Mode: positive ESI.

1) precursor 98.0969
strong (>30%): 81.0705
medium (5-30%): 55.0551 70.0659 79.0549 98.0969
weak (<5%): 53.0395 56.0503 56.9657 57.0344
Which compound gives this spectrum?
Composition C6H12N+; not identified further. Eluted at 3.7 min. Energy setting: 40.
Assigned peaks: 55.0551 = C4H7+ (loss of C2H5N); 70.0659 = C4H8N+ (loss of C2H4); 81.0705 = C6H9+ (loss of NH3); 98.0969 = C6H12N+ precursor

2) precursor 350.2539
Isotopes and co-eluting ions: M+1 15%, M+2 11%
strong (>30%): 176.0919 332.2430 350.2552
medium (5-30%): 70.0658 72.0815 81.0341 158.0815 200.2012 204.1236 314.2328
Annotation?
C17H36NO6+; most likely C17H35NO6 as [M+H]+. No structure assigned. Eluted at 3.7 min. Energy setting: 40.
Possible structures for C17H35NO6 [M+H]+ (probability): CCCCCCCCOCCCN1C(O)C(O)C(O)C(O)C1CO (in silico): 10%; other: 90%
Assigned peaks: 70.0658 = C4H8N+; 72.0815 = C4H10N+; 81.0341 = C5H5O+; 158.0815 = C7H12NO3+; 176.0919 = C7H14NO4+; 200.2012 = C12H26NO+; 204.1236 = C9H18NO4+; 314.2328 = C17H32NO4+ (loss of 2 H2O); 332.2430 = C17H34NO5+ (loss of H2O); 350.2552 = C17H36NO6+ precursor

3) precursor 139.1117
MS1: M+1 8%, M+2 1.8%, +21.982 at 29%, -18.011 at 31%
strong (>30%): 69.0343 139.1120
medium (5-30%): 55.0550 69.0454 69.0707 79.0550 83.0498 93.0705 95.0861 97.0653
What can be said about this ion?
Composition C9H15O+; not identified further. Eluted at 3.8 min. Energy setting: 40.
Possible structures for C9H14O [M+H]+ (probability): Isophorone, CC1=CC(=O)CC(C)(C)C1: 28%; 2,2-dimethyl-6-methylidenecyclohexan-1-one, C=C1CCCC(C)(C)C1=O: 4%; 3,5-dimethylcyclohept-2-en-1-one, CC1=CC(=O)CCC(C)C1: 4%; other: 64%
Assigned peaks: 55.0550 = C4H7+ (loss of C5H8O); 69.0343 = C4H5O+ (loss of C5H10); 69.0707 = C5H9+ (loss of C4H6O); 79.0550 = C6H7+ (loss of C3H8O); 83.0498 = C5H7O+ (loss of C4H8); 93.0705 = C7H9+ (loss of C2H6O); 95.0861 = C7H11+ (loss of C2H4O); 97.0653 = C6H9O+ (loss of C3H6); 139.1120 = C9H15O+ precursor

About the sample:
Sample origin: Mus musculus
Instrument: ABI Sciex 5600 TripleTOF
This injection: treatment: ovariectomy plus saline injection; material: Feces; chromatography: Reversed phase; ACQUITY UPLC BEH C18 (100 x 2.1mm,1.7um); sample source: feces
Title: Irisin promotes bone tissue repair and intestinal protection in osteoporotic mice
